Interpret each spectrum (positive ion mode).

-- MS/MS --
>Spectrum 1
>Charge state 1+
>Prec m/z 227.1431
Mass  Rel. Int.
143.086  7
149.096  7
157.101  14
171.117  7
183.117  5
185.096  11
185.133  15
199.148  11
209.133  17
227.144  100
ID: Composition C16H19O+; not identified further. (p = 1.00). Eluted at 7.9 min.
Fragment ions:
  m/z 227.144 C16H19O+ (precursor)
  m/z 209.133 C16H17+ loss of H2O
  m/z 199.148 C15H19+ loss of CO
  m/z 185.133 C14H17+ loss of C2H2O
  m/z 185.096 C13H13O+ loss of C3H6
  m/z 183.117 C14H15+ loss of C2H4O
  m/z 171.117 C13H15+ loss of C3H4O
  m/z 157.101 C12H13+ loss of C4H6O
  m/z 149.096 C10H13O+ loss of C6H6
  m/z 143.086 C11H11+ loss of C5H8O

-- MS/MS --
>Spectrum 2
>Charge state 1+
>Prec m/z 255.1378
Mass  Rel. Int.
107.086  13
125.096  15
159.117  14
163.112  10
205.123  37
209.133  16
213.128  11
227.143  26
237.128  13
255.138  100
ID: Composition C17H19O2+; not identified further. (p = 1.00). Eluted at 7.9 min.
Fragment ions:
  m/z 255.138 C17H19O2+ (precursor)
  m/z 237.128 C17H17O+ loss of H2O
  m/z 227.143 C16H19O+ loss of CO
  m/z 213.128 C15H17O+ loss of C2H2O
  m/z 209.133 C16H17+ loss of CH2O2
  m/z 205.123 C13H17O2+ loss of C4H2
  m/z 163.112 C11H15O+ loss of C6H4O
  m/z 159.117 C12H15+ loss of C5H4O2
  m/z 125.096 C8H13O+
  m/z 107.086 C8H11+

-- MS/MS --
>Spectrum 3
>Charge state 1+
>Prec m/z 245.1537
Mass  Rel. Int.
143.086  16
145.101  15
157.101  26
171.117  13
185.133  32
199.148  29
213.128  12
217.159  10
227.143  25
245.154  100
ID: Composition C16H21O2+; not identified further. (p = 1.00). Eluted at 7.9 min.
Fragment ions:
  m/z 245.154 C16H21O2+ (precursor)
  m/z 227.143 C16H19O+ loss of H2O
  m/z 217.159 C15H21O+ loss of CO
  m/z 213.128 C15H17O+ loss of CH4O
  m/z 199.148 C15H19+ loss of CH2O2
  m/z 185.133 C14H17+ loss of C2H4O2
  m/z 171.117 C13H15+ loss of C3H6O2
  m/z 157.101 C12H13+ loss of C4H8O2
  m/z 143.086 C11H11+

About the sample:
Source given for the study: environmental samples
Mass spectrometer: Q Exactive
Sample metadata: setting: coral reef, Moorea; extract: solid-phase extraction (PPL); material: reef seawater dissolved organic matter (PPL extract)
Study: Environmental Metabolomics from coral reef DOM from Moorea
